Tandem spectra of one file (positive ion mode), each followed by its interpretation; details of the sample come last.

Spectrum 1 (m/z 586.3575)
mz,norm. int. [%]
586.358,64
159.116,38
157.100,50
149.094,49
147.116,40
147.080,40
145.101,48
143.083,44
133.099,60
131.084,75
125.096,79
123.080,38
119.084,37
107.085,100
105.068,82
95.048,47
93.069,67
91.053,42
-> Likely formula C30H48O10 ([M+NH4]+, ion C30H52NO10+). RT 2.9 min.
Peak assignments: 93.069 C7H9+; 95.048 C6H7O+; 107.085 C8H11+; 119.084 C9H11+; 123.080 C8H11O+; 125.096 C8H13O+; 131.084 C10H11+; 145.101 C11H13+; 147.080 C10H11O+; 147.116 C11H15+; 157.100 C12H13+; 159.116 C12H15+; 586.358 C30H52NO10+ precursor

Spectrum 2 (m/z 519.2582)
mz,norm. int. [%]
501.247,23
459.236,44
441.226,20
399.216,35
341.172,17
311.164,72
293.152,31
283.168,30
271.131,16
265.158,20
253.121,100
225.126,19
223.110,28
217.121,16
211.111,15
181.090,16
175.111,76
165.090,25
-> Likely formula C28H38O9 ([M+H]+, ion C28H39O9+). RT 3.1 min.
Peak assignments: 165.090 C10H13O2+; 175.111 C12H15O+; 211.111 C15H15O+; 217.121 C14H17O2+; 223.110 C16H15O+; 225.126 C16H17O+; 253.121 C17H17O2+; 265.158 C19H21O+; 271.131 C17H19O3+; 283.168 C19H23O2+; 293.152 C20H21O2+; 311.164 C20H23O3+; 341.172 C21H25O4+; 399.216 C24H31O5+; 441.226 C26H33O6+; 459.236 C26H35O7+; 501.247 C28H37O8+

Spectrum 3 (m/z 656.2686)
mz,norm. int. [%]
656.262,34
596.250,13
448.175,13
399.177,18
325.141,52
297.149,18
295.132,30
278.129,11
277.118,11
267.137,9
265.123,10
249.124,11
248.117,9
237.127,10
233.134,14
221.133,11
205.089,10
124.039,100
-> Unassigned. RT 3.2 min.

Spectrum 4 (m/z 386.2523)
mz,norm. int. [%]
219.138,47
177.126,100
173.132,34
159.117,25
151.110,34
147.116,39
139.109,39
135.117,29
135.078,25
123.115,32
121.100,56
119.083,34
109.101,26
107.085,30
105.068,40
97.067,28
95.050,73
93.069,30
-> The ion is C20H36NO6+. RT 3.4 min.
Peak assignments: 93.069 C7H9+; 107.085 C8H11+; 109.101 C8H13+; 135.117 C10H15+; 147.116 C11H15+; 159.117 C12H15+; 173.132 C13H17+; 177.126 C12H17O+

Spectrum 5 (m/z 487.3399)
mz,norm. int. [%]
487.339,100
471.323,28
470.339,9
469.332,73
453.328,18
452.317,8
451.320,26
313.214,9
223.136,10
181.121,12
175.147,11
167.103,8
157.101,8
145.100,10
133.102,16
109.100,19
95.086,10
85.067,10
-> The ion is C30H47O5+. RT 3.4 min.
Peak assignments: 95.086 C7H11+; 109.100 C8H13+; 145.100 C11H13+; 157.101 C12H13+; 175.147 C13H19+; 181.121 C11H17O2+; 313.214 C21H29O2+; 451.320 C30H43O3+; 469.332 C30H45O4+; 470.339 C30H46O4+•; 487.339 C30H47O5+ precursor

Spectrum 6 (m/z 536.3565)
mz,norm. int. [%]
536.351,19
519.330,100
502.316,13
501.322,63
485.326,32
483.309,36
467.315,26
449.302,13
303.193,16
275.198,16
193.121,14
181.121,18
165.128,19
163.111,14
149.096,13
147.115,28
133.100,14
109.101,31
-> Likely formula C30H46O7 ([M+NH4]+, ion C30H50NO7+). RT 3.5 min.
Peak assignments: 109.101 C8H13+; 147.115 C11H15+; 149.096 C10H13O+; 163.111 C11H15O+; 181.121 C11H17O2+; 193.121 C12H17O2+; 275.198 C18H27O2+; 303.193 C19H27O3+; 483.309 C30H43O5+; 502.316 C29H44NO6+; 519.330 C30H47O7+; 536.351 C30H50NO7+ precursor

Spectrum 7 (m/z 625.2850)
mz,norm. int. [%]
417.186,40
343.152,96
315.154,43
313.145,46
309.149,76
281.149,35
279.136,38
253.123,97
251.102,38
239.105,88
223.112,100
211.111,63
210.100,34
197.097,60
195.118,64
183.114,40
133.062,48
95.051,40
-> Unassigned. RT 3.6 min.

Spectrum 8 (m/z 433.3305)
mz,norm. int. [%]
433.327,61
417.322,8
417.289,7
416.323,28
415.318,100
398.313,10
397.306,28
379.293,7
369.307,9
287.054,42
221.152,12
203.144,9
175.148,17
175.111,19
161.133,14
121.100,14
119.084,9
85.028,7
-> The ion is C27H45O4+. RT 3.6 min.
Structure candidates for C27H44O4 [M+H]+, most likely first: 0.13 CC(CCC(=O)O)C1CCC2(C)C3CCC4C(C)(C)C(O)CCC4(C)C3C(=O)CC12C; 0.87 none of these
Peak assignments: 85.028 C4H5O2+; 119.084 C9H11+; 175.111 C12H15O+; 175.148 C13H19+; 221.152 C14H21O2+; 397.306 C27H41O2+; 415.318 C27H43O3+; 433.327 C27H45O4+ precursor

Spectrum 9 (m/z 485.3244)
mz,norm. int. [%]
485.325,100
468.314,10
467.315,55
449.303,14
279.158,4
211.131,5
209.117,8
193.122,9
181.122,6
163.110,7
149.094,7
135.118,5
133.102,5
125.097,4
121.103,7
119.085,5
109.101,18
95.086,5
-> The ion is C30H45O5+. RT 3.7 min.
Peak assignments: 95.086 C7H11+; 109.101 C8H13+; 119.085 C9H11+; 181.122 C11H17O2+; 193.122 C12H17O2+; 209.117 C12H17O3+; 211.131 C12H19O3+; 279.158 C16H23O4+; 449.303 C30H41O3+; 467.315 C30H43O4+; 485.325 C30H45O5+ precursor

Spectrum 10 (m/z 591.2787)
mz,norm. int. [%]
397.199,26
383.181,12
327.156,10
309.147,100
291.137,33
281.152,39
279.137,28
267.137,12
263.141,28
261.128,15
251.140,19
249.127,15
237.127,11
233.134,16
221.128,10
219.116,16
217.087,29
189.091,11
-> Likely formula C31H42O11 ([M+H]+, ion C31H43O11+). RT 3.9 min.
Peak assignments: 189.091 C12H13O2+; 219.116 C17H15+; 237.127 C17H17O+; 249.127 C18H17O+; 263.141 C19H19O+; 267.137 C18H19O2+; 279.137 C19H19O2+; 281.152 C19H21O2+; 291.137 C20H19O2+; 309.147 C20H21O3+; 327.156 C20H23O4+; 397.199 C24H29O5+

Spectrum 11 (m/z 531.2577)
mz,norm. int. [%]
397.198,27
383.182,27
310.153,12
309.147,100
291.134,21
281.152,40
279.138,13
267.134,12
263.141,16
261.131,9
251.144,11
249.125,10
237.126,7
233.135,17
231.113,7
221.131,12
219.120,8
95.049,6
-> The ion is C29H39O9+. RT 3.9 min.
Peak assignments: 95.049 C6H7O+; 221.131 C17H17+; 237.126 C17H17O+; 249.125 C18H17O+; 261.131 C12H21O6+; 263.141 C19H19O+; 281.152 C19H21O2+; 309.147 C20H21O3+; 383.182 C23H27O5+; 397.198 C24H29O5+

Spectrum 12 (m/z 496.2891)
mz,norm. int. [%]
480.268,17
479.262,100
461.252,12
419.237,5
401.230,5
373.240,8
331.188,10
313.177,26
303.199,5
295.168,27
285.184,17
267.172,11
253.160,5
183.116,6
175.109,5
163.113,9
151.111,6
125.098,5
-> The ion is C26H42NO8+. RT 3.9 min.
Peak assignments: 151.111 C10H15O+; 183.116 C14H15+; 267.172 C19H23O+; 285.184 C19H25O2+; 331.188 C20H27O4+; 401.230 C24H33O5+; 461.252 C26H37O7+; 479.262 C26H39O8+

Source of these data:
Species: Euphorbia myrsinites
MS platform: Maxis II q-TOF
Preparation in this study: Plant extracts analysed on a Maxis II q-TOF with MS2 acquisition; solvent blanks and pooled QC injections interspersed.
Data set: Various plant parts
